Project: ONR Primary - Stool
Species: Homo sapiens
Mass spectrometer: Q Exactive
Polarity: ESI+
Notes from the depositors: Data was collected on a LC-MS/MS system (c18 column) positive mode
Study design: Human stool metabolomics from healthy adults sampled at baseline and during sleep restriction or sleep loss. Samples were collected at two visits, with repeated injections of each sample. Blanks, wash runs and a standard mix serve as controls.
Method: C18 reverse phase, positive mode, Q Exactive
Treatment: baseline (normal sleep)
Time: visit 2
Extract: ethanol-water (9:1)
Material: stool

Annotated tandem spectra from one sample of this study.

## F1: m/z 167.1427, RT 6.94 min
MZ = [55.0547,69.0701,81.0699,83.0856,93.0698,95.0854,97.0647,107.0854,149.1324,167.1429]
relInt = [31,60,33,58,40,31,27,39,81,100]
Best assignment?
Composition C11H19O+; not identified further. Confidence 1.00.
Peak formulas, by exact mass: m/z 55.0547 C4H7+ | m/z 69.0701 C5H9+ (loss of C6H10O) | m/z 81.0699 C6H9+ (loss of C5H10O) | m/z 83.0856 C6H11+ (loss of C5H8O) | m/z 93.0698 C7H9+ (loss of C4H10O) | m/z 95.0854 C7H11+ (loss of C4H8O) | m/z 97.0647 C6H9O+ (loss of C5H10) | m/z 107.0854 C8H11+ (loss of C3H8O) | m/z 149.1324 C11H17+ (loss of H2O) | m/z 167.1429 C11H19O+ (precursor)

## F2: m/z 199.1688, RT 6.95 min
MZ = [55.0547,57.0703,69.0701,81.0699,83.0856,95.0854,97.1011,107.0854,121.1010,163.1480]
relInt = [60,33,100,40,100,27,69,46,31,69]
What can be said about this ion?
Composition C12H23O2+; not identified further. Confidence 1.00.
Chance of each structure: 5-Dodecanolide, CCCCCCCC1CCCC(=O)O1 as [M+H]+ (0.30) | 3-hydroxylauric acid, CCCCCCCCCC(O)CC(=O)O as [M+H-H2O]+ (0.03) | something else (0.67)
Peak formulas, by exact mass: m/z 55.0547 C4H7+ | m/z 57.0703 C4H9+ | m/z 69.0701 C5H9+ | m/z 81.0699 C6H9+ | m/z 83.0856 C6H11+ | m/z 95.0854 C7H11+ | m/z 97.1011 C7H13+ | m/z 107.0854 C8H11+ (loss of C4H12O2) | m/z 121.1010 C9H13+ (loss of C3H10O2) | m/z 163.1480 C12H19+ (loss of 2 H2O)

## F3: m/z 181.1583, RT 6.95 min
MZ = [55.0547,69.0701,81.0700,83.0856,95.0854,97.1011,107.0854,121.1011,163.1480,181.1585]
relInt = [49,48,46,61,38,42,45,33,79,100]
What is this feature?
Composition C12H21O+; not identified further. Confidence 1.00.
Peak formulas, by exact mass: m/z 55.0547 C4H7+ | m/z 69.0701 C5H9+ | m/z 81.0700 C6H9+ | m/z 83.0856 C6H11+ (loss of C6H10O) | m/z 95.0854 C7H11+ (loss of C5H10O) | m/z 97.1011 C7H13+ (loss of C5H8O) | m/z 107.0854 C8H11+ (loss of C4H10O) | m/z 121.1011 C9H13+ (loss of C3H8O) | m/z 163.1480 C12H19+ (loss of H2O) | m/z 181.1585 C12H21O+ (precursor)

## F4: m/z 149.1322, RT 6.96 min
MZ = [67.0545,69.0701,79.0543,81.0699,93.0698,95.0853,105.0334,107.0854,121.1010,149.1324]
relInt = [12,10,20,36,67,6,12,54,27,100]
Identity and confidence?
Composition C11H17+; not identified further. Confidence 1.00.
Peak formulas, by exact mass: m/z 67.0545 C5H7+ (loss of C6H10) | m/z 69.0701 C5H9+ (loss of C6H8) | m/z 79.0543 C6H7+ (loss of C5H10) | m/z 81.0699 C6H9+ (loss of C5H8) | m/z 93.0698 C7H9+ (loss of C4H8) | m/z 95.0853 C7H11+ (loss of C4H6) | m/z 107.0854 C8H11+ (loss of C3H6) | m/z 121.1010 C9H13+ (loss of C2H4) | m/z 149.1324 C11H17+ (precursor)

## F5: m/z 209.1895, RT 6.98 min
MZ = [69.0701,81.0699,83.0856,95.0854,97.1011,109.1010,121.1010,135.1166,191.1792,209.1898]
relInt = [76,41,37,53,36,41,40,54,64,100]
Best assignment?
Composition C14H25O+; not identified further. Likely class: Fatty Acyls. Confidence 1.00.
Peak formulas, by exact mass: m/z 69.0701 C5H9+ | m/z 81.0699 C6H9+ | m/z 83.0856 C6H11+ | m/z 95.0854 C7H11+ | m/z 97.1011 C7H13+ | m/z 109.1010 C8H13+ | m/z 121.1010 C9H13+ (loss of C5H12O) | m/z 135.1166 C10H15+ (loss of C4H10O) | m/z 191.1792 C14H23+ (loss of H2O) | m/z 209.1898 C14H25O+ (precursor)

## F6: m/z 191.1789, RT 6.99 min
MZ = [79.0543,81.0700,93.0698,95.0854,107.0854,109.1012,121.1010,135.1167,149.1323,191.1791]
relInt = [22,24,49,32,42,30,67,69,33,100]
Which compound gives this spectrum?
Composition C14H23+; not identified further. Confidence 1.00.
Peak formulas, by exact mass: m/z 79.0543 C6H7+ | m/z 81.0700 C6H9+ | m/z 93.0698 C7H9+ (loss of C7H14) | m/z 95.0854 C7H11+ (loss of C7H12) | m/z 107.0854 C8H11+ (loss of C6H12) | m/z 109.1012 C8H13+ (loss of C6H10) | m/z 121.1010 C9H13+ (loss of C5H10) | m/z 135.1167 C10H15+ (loss of C4H8) | m/z 149.1323 C11H17+ (loss of C3H6) | m/z 191.1791 C14H23+ (precursor)

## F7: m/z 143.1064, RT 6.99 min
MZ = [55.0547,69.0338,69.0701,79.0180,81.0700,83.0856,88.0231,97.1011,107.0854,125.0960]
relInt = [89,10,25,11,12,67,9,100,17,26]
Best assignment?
Likely formula C8H14O2 ([M+H]+, ion C8H15O2+). Confidence 0.95.
Chance of each structure for C8H14O2 [M+H]+: CCCC1CCCC(=O)O1 (0.26) | gamma-Octanolactone, CCCCC1CCC(=O)O1 (0.13) | 6,6-dimethyloxepan-2-one, CC1(C)CCCC(=O)OC1 (0.03) | something else (0.58)
Peak formulas, by exact mass: m/z 55.0547 C4H7+ (loss of C4H8O2) | m/z 69.0338 C4H5O+ (loss of C4H10O) | m/z 69.0701 C5H9+ (loss of C3H6O2) | m/z 81.0700 C6H9+ (loss of C2H6O2) | m/z 83.0856 C6H11+ (loss of C2H4O2) | m/z 97.1011 C7H13+ (loss of CH2O2) | m/z 107.0854 C8H11+ (loss of 2 H2O) | m/z 125.0960 C8H13O+ (loss of H2O)

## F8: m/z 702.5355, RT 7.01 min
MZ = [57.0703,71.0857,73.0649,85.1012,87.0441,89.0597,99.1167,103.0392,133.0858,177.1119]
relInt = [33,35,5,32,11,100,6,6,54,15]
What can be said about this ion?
Likely formula C35H72O12 ([M+NH4]+, ion C35H76NO12+). Confidence 0.95.
Chance of each structure for C35H72O12 [M+NH4]+: CCCCCCCCCCCCCOCCOCCOCCOCCOCCOCCOCCOCCOCCOCCOCCO (0.30) | CC(C)CCCCCCCCCCOCCOCCOCCOCCOCCOCCOCCOCCOCCOCCOCCO (0.08) | something else (0.62)
Peak formulas, by exact mass: m/z 57.0703 C4H9+ | m/z 71.0857 C5H11+ | m/z 73.0649 C4H9O+ | m/z 85.1012 C6H13+ | m/z 87.0441 C4H7O2+ | m/z 89.0597 C4H9O2+ | m/z 99.1167 C7H15+ | m/z 103.0392 C4H7O3+ | m/z 133.0858 C6H13O3+ | m/z 177.1119 C8H17O4+

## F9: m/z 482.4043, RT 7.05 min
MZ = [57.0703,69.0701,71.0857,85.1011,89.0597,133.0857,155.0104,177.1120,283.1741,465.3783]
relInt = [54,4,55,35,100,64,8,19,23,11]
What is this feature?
Likely formula C25H52O7 ([M+NH4]+, ion C25H56NO7+). Confidence 0.98.
Chance of each structure for C25H52O7 [M+NH4]+: CCCCCCCCCCCCCOCCOCCOCCOCCOCCOCCO (0.30) | CC(C)CCCCCCCCCCOCCOCCOCCOCCOCCOCCO (0.11) | something else (0.59)
Peak formulas, by exact mass: m/z 57.0703 C4H9+ | m/z 69.0701 C5H9+ | m/z 71.0857 C5H11+ | m/z 85.1011 C6H13+ | m/z 283.1741 C12H27O7+ | m/z 465.3783 C25H53O7+ (loss of NH3)

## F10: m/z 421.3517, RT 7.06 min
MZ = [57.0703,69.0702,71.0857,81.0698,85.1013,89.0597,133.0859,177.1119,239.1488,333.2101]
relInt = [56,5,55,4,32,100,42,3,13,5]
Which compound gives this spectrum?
Likely formula C23H48O6 ([M+H]+, ion C23H49O6+). Confidence 0.97.
Chance of each structure for C23H48O6 [M+H]+: 2-[2-[2-[2-(2-tridecoxyethoxy)ethoxy]ethoxy]ethoxy]ethanol, CCCCCCCCCCCCCOCCOCCOCCOCCOCCO (0.30) | something else (0.70)
Peak formulas, by exact mass: m/z 57.0703 C4H9+ | m/z 69.0702 C5H9+ | m/z 71.0857 C5H11+ | m/z 85.1013 C6H13+ | m/z 239.1488 C10H23O6+

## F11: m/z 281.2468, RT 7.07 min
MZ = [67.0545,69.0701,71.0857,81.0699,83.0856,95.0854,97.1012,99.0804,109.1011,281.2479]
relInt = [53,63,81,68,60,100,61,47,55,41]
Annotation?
Composition C18H33O2+; not identified further. Likely class: Fatty Acyls. Confidence 1.00.
Peak formulas, by exact mass: m/z 67.0545 C5H7+ | m/z 69.0701 C5H9+ | m/z 71.0857 C5H11+ | m/z 81.0699 C6H9+ | m/z 83.0856 C6H11+ | m/z 95.0854 C7H11+ | m/z 97.1012 C7H13+ | m/z 99.0804 C6H11O+ | m/z 109.1011 C8H13+ | m/z 281.2479 C18H33O2+ (precursor)

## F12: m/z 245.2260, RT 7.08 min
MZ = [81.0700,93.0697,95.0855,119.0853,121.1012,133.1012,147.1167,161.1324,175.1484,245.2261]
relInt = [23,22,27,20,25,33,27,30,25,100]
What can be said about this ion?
Composition C18H29+; not identified further. Confidence 1.00.
Peak formulas, by exact mass: m/z 81.0700 C6H9+ | m/z 93.0697 C7H9+ | m/z 95.0855 C7H11+ | m/z 119.0853 C9H11+ | m/z 121.1012 C9H13+ | m/z 133.1012 C10H13+ | m/z 147.1167 C11H15+ (loss of C7H14) | m/z 161.1324 C12H17+ (loss of C6H12) | m/z 175.1484 C13H19+ (loss of C5H10) | m/z 245.2261 C18H29+ (precursor)

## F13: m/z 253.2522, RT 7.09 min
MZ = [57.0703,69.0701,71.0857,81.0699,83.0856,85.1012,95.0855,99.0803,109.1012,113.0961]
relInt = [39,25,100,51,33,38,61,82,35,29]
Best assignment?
Composition C17H33O+; not identified further. Confidence 1.00.
Peak formulas, by exact mass: m/z 57.0703 C4H9+ | m/z 69.0701 C5H9+ | m/z 71.0857 C5H11+ | m/z 81.0699 C6H9+ | m/z 83.0856 C6H11+ | m/z 85.1012 C6H13+ | m/z 95.0855 C7H11+ | m/z 99.0803 C6H11O+ | m/z 109.1012 C8H13+ | m/z 113.0961 C7H13O+

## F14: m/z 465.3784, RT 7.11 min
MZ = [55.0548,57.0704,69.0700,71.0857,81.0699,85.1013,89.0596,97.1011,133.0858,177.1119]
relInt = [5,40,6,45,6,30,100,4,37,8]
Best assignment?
Composition C25H53O7+; not identified further. Confidence 1.00.
Peak formulas, by exact mass: m/z 55.0548 C4H7+ | m/z 57.0704 C4H9+ | m/z 69.0700 C5H9+ | m/z 71.0857 C5H11+ | m/z 81.0699 C6H9+ | m/z 85.1013 C6H13+ | m/z 97.1011 C7H13+

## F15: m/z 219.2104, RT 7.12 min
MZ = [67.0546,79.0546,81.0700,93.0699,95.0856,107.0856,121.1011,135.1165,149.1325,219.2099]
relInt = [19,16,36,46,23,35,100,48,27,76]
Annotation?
Composition C16H27+; not identified further. Confidence 1.00.
Peak formulas, by exact mass: m/z 67.0546 C5H7+ | m/z 79.0546 C6H7+ | m/z 81.0700 C6H9+ | m/z 93.0699 C7H9+ | m/z 95.0856 C7H11+ | m/z 107.0856 C8H11+ | m/z 121.1011 C9H13+ (loss of C7H14) | m/z 135.1165 C10H15+ (loss of C6H12) | m/z 149.1325 C11H17+ (loss of C5H10) | m/z 219.2099 C16H27+ (precursor)

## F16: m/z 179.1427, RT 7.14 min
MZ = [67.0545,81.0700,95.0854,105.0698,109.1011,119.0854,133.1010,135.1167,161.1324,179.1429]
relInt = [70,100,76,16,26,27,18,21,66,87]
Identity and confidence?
Composition C12H19O+; not identified further. Confidence 1.00.
Peak formulas, by exact mass: m/z 67.0545 C5H7+ | m/z 81.0700 C6H9+ (loss of C6H10O) | m/z 95.0854 C7H11+ (loss of C5H8O) | m/z 105.0698 C8H9+ (loss of C4H10O) | m/z 109.1011 C8H13+ (loss of C4H6O) | m/z 119.0854 C9H11+ (loss of C3H8O) | m/z 133.1010 C10H13+ (loss of C2H6O) | m/z 135.1167 C10H15+ (loss of C2H4O) | m/z 161.1324 C12H17+ (loss of H2O) | m/z 179.1429 C12H19O+ (precursor)

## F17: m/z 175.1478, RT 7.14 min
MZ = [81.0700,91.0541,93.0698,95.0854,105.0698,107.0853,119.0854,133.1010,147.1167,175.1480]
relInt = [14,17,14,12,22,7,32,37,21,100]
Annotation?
Composition C13H19+; not identified further. Possibly formed in the source. Confidence 1.00.
Peak formulas, by exact mass: m/z 81.0700 C6H9+ (loss of C7H10) | m/z 91.0541 C7H7+ (loss of C6H12) | m/z 93.0698 C7H9+ (loss of C6H10) | m/z 95.0854 C7H11+ (loss of C6H8) | m/z 105.0698 C8H9+ (loss of C5H10) | m/z 107.0853 C8H11+ (loss of C5H8) | m/z 119.0854 C9H11+ (loss of C4H8) | m/z 133.1010 C10H13+ (loss of C3H6) | m/z 147.1167 C11H15+ (loss of C2H4) | m/z 175.1480 C13H19+ (precursor)

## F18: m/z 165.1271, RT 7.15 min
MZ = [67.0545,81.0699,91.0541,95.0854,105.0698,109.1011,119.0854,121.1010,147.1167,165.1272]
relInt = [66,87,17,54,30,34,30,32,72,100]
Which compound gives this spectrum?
Composition C11H17O+; not identified further. Confidence 1.00.
Peak formulas, by exact mass: m/z 67.0545 C5H7+ (loss of C6H10O) | m/z 81.0699 C6H9+ (loss of C5H8O) | m/z 91.0541 C7H7+ (loss of C4H10O) | m/z 95.0854 C7H11+ (loss of C4H6O) | m/z 105.0698 C8H9+ (loss of C3H8O) | m/z 109.1011 C8H13+ (loss of C3H4O) | m/z 119.0854 C9H11+ (loss of C2H6O) | m/z 121.1010 C9H13+ (loss of C2H4O) | m/z 147.1167 C11H15+ (loss of H2O) | m/z 165.1272 C11H17O+ (precursor)

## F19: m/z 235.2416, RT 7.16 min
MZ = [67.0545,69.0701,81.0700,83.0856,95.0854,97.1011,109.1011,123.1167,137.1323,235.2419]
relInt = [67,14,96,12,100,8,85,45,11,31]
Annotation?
Composition C17H31+; not identified further. Confidence 1.00.
Chance of each structure: heptadeca-8,10-dien-7-ol, CCCCCCC=CC=CC(O)CCCCCC as [M+H-H2O]+ (0.14) | heptadeca-9,11-dien-8-ol, CCCCCC=CC=CC(O)CCCCCCC as [M+H-H2O]+ (0.14) | heptadeca-7,9-dien-6-ol, CCCCCCCC=CC=CC(O)CCCCC as [M+H-H2O]+ (0.13) | 3Z,6Z,9Z-Heptadecatriene, CCC=CCC=CCC=CCCCCCCC as [M+H]+ (0.08) | something else (0.51)
Peak formulas, by exact mass: m/z 67.0545 C5H7+ | m/z 69.0701 C5H9+ | m/z 81.0700 C6H9+ | m/z 83.0856 C6H11+ | m/z 95.0854 C7H11+ | m/z 97.1011 C7H13+ | m/z 109.1011 C8H13+ | m/z 123.1167 C9H15+ | m/z 137.1323 C10H17+ (loss of C7H14) | m/z 235.2419 C17H31+ (precursor)

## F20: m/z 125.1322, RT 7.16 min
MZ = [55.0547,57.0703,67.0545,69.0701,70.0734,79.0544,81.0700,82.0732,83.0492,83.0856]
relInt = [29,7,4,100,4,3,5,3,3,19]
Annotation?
Composition C9H17+; not identified further. Confidence 1.00.
Peak formulas, by exact mass: m/z 55.0547 C4H7+ (loss of C5H10) | m/z 57.0703 C4H9+ (loss of C5H8) | m/z 69.0701 C5H9+ (loss of C4H8) | m/z 81.0700 C6H9+ (loss of C3H8) | m/z 83.0856 C6H11+ (loss of C3H6)

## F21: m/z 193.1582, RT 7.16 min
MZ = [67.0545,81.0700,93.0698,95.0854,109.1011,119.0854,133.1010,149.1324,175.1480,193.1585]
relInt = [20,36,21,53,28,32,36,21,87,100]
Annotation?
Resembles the [M+H-2H2O]+ spectrum of 12-Hydroxy lauric acid (O=C(O)CCCCCCCCCCCO, m/z 181.1587); the precursor differs by +C. That gives C13H21O+.
Peak formulas, by exact mass: m/z 67.0545 C5H7+ | m/z 81.0700 C6H9+ | m/z 93.0698 C7H9+ | m/z 95.0854 C7H11+ (loss of C6H10O) | m/z 109.1011 C8H13+ (loss of C5H8O) | m/z 119.0854 C9H11+ (loss of C4H10O) | m/z 133.1010 C10H13+ (loss of C3H8O) | m/z 149.1324 C11H17+ (loss of C2H4O) | m/z 175.1480 C13H19+ (loss of H2O) | m/z 193.1585 C13H21O+ (precursor)

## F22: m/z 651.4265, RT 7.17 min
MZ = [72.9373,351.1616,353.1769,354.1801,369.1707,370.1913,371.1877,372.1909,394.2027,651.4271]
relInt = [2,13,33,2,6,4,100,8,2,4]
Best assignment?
Unknown.

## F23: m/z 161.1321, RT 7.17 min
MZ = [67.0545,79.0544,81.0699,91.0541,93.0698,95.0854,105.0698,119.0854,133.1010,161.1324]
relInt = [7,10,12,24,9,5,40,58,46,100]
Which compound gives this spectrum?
Composition C12H17+; not identified further. Confidence 0.99.
Peak formulas, by exact mass: m/z 67.0545 C5H7+ (loss of C7H10) | m/z 79.0544 C6H7+ (loss of C6H10) | m/z 81.0699 C6H9+ (loss of C6H8) | m/z 91.0541 C7H7+ (loss of C5H10) | m/z 93.0698 C7H9+ (loss of C5H8) | m/z 95.0854 C7H11+ (loss of C5H6) | m/z 105.0698 C8H9+ (loss of C4H8) | m/z 119.0854 C9H11+ (loss of C3H6) | m/z 133.1010 C10H13+ (loss of C2H4) | m/z 161.1324 C12H17+ (precursor)

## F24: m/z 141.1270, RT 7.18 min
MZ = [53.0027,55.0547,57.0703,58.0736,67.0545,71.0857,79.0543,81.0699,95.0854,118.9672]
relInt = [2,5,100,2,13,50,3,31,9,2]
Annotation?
Composition C9H17O+; not identified further. Confidence 1.00.
Peak formulas, by exact mass: m/z 55.0547 C4H7+ (loss of C5H10O) | m/z 57.0703 C4H9+ (loss of C5H8O) | m/z 67.0545 C5H7+ (loss of C4H10O) | m/z 71.0857 C5H11+ (loss of C4H6O) | m/z 81.0699 C6H9+ (loss of C3H8O) | m/z 95.0854 C7H11+ (loss of C2H6O)

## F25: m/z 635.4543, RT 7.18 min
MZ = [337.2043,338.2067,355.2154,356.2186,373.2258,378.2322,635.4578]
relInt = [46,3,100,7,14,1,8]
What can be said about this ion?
Unassigned.

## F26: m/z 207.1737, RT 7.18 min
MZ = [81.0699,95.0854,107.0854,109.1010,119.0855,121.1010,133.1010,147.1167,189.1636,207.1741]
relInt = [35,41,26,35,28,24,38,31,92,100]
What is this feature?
Composition C14H23O+; not identified further. Confidence 1.00.
Peak formulas, by exact mass: m/z 81.0699 C6H9+ | m/z 95.0854 C7H11+ | m/z 107.0854 C8H11+ | m/z 109.1010 C8H13+ (loss of C6H10O) | m/z 119.0855 C9H11+ (loss of C5H12O) | m/z 121.1010 C9H13+ (loss of C5H10O) | m/z 133.1010 C10H13+ (loss of C4H10O) | m/z 147.1167 C11H15+ (loss of C3H8O) | m/z 189.1636 C14H21+ (loss of H2O) | m/z 207.1741 C14H23O+ (precursor)

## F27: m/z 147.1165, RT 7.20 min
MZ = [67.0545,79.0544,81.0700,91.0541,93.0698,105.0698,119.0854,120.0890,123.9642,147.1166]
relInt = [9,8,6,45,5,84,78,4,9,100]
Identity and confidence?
Composition C11H15+; not identified further. Confidence 1.00.
Peak formulas, by exact mass: m/z 67.0545 C5H7+ (loss of C6H8) | m/z 79.0544 C6H7+ (loss of C5H8) | m/z 81.0700 C6H9+ (loss of C5H6) | m/z 91.0541 C7H7+ (loss of C4H8) | m/z 93.0698 C7H9+ (loss of C4H6) | m/z 105.0698 C8H9+ (loss of C3H6) | m/z 119.0854 C9H11+ (loss of C2H4) | m/z 147.1166 C11H15+ (precursor)

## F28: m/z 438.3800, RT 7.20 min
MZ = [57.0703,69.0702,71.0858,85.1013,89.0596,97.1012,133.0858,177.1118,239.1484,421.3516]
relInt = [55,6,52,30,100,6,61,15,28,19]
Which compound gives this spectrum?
Likely formula C23H48O6 ([M+NH4]+, ion C23H52NO6+). Likely class: Organooxygen compounds. Confidence 0.98.
Chance of each structure for C23H48O6 [M+NH4]+: 2-[2-[2-[2-(2-tridecoxyethoxy)ethoxy]ethoxy]ethoxy]ethanol, CCCCCCCCCCCCCOCCOCCOCCOCCOCCO (0.30) | something else (0.70)
Peak formulas, by exact mass: m/z 57.0703 C4H9+ | m/z 69.0702 C5H9+ | m/z 71.0858 C5H11+ | m/z 85.1013 C6H13+ | m/z 97.1012 C7H13+ | m/z 239.1484 C10H23O6+ | m/z 421.3516 C23H49O6+ (loss of NH3)

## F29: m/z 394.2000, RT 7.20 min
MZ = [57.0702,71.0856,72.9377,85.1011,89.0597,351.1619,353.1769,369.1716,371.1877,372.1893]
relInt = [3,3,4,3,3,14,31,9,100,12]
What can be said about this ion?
Unknown.

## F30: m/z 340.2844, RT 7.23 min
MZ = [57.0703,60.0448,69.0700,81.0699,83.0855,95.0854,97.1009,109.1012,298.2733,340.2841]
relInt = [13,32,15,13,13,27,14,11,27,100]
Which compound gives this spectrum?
Composition C20H38NO3+; not identified further. Confidence 1.00.
Peak formulas, by exact mass: m/z 57.0703 C4H9+ | m/z 60.0448 C2H6NO+ | m/z 69.0700 C5H9+ | m/z 81.0699 C6H9+ | m/z 83.0855 C6H11+ | m/z 95.0854 C7H11+ | m/z 97.1009 C7H13+ | m/z 109.1012 C8H13+ | m/z 298.2733 C18H36NO2+ (loss of C2H2O) | m/z 340.2841 C20H38NO3+ (precursor)

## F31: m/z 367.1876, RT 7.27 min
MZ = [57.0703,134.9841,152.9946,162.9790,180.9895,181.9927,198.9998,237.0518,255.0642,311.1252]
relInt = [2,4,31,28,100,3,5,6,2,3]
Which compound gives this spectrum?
Likely formula C16H31O7P ([M+H]+, ion C16H32O7P+). Confidence 0.94.
Chance of each structure for C16H31O7P [M+H]+: CCCCOC(=O)CC(C(=O)O)P(=O)(OCCCC)OCCCC (in silico) (0.07) | CCCCOC(=O)CC(C(=O)OCCCC)P(=O)(OCC)OCC (in silico) (0.05) | something else (0.88)
Peak formulas, by exact mass: m/z 134.9841 C3H4O4P+ | m/z 152.9946 C3H6O5P+ | m/z 162.9790 C4H4O5P+ | m/z 180.9895 C4H6O6P+ | m/z 198.9998 C4H8O7P+ | m/z 237.0518 C8H14O6P+

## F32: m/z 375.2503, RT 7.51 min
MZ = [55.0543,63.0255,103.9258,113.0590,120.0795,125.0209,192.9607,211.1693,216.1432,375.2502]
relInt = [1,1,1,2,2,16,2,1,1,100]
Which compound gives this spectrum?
Unknown.

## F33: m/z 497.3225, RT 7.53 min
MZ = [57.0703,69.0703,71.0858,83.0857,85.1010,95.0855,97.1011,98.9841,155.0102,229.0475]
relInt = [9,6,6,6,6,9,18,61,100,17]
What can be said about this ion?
[M+H]+ of LPG O-18:1, C24H49O8P. Confidence 0.94.
Peak formulas, by exact mass: m/z 57.0703 C4H9+ | m/z 69.0703 C5H9+ | m/z 71.0858 C5H11+ | m/z 83.0857 C6H11+ | m/z 85.1010 C6H13+ | m/z 95.0855 C7H11+ | m/z 97.1011 C7H13+ | m/z 98.9841 H4O4P+ | m/z 155.0102 C3H8O5P+ | m/z 229.0475 C6H14O7P+

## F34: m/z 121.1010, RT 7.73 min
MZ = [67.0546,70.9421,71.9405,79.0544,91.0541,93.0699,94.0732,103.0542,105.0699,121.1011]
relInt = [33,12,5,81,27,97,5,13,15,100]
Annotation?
Composition C9H13+; not identified further. Confidence 1.00.
Peak formulas, by exact mass: m/z 67.0546 C5H7+ (loss of C4H6) | m/z 79.0544 C6H7+ (loss of C3H6) | m/z 91.0541 C7H7+ (loss of C2H6) | m/z 93.0699 C7H9+ (loss of C2H4) | m/z 105.0699 C8H9+ (loss of CH4) | m/z 121.1011 C9H13+ (precursor)

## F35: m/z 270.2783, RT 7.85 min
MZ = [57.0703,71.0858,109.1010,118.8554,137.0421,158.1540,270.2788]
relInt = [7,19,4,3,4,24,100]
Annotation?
Likely formula C17H35NO ([M+H]+, ion C17H36NO+). Confidence 0.96.
Chance of each structure for C17H35NO [M+H]+: N,N-bis(2-ethylhexyl)formamide, CCCCC(CC)CN(C=O)CC(CC)CCCC (0.28) | N,N-dioctylformamide, CCCCCCCCN(C=O)CCCCCCCC (0.06) | N-octylnonanamide, CCCCCCCCNC(=O)CCCCCCCC (0.04) | something else (0.62)
Peak formulas, by exact mass: m/z 57.0703 C4H9+ | m/z 71.0858 C5H11+ | m/z 109.1010 C8H13+ | m/z 158.1540 C9H20NO+ | m/z 270.2788 C17H36NO+ (precursor)

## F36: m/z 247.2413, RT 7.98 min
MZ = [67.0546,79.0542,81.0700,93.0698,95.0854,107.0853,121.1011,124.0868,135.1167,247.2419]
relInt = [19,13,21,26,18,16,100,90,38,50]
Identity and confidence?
Composition C18H31+; not identified further. Confidence 1.00.
Chance of each structure: octadeca-7,9,12-trien-6-ol, CCCCCC=CCC=CC=CC(O)CCCCC as [M+H-H2O]+ (0.16) | octadeca-9,12,15-trien-8-ol, CCC=CCC=CCC=CC(O)CCCCCCC as [M+H-H2O]+ (0.08) | octadeca-3,6,9,12-tetraene, CCC=CCC=CCC=CCC=CCCCCC as [M+H]+ (0.06) | something else (0.70)
Peak formulas, by exact mass: m/z 67.0546 C5H7+ | m/z 79.0542 C6H7+ | m/z 81.0700 C6H9+ | m/z 93.0698 C7H9+ | m/z 95.0854 C7H11+ | m/z 107.0853 C8H11+ | m/z 121.1011 C9H13+ | m/z 135.1167 C10H15+ | m/z 247.2419 C18H31+ (precursor)

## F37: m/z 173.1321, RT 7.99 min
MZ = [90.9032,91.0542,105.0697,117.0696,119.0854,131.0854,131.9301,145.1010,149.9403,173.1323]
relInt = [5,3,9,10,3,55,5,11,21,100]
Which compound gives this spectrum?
Composition C13H17+; not identified further. Confidence 0.99.
Peak formulas, by exact mass: m/z 91.0542 C7H7+ (loss of C6H10) | m/z 105.0697 C8H9+ (loss of C5H8) | m/z 117.0696 C9H9+ (loss of C4H8) | m/z 119.0854 C9H11+ (loss of C4H6) | m/z 131.0854 C10H11+ (loss of C3H6) | m/z 145.1010 C11H13+ (loss of C2H4) | m/z 173.1323 C13H17+ (precursor)

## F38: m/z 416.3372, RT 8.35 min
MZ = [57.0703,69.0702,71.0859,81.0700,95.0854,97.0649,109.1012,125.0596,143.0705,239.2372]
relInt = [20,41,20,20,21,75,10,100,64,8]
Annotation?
Likely formula C23H42O5 ([M+NH4]+, ion C23H46NO5+). Confidence 0.97.
Peak formulas, by exact mass: m/z 57.0703 C4H9+ | m/z 69.0702 C5H9+ | m/z 71.0859 C5H11+ | m/z 81.0700 C6H9+ | m/z 95.0854 C7H11+ | m/z 97.0649 C6H9O+ | m/z 109.1012 C8H13+ | m/z 125.0596 C7H9O2+ | m/z 143.0705 C7H11O3+ | m/z 239.2372 C16H31O+
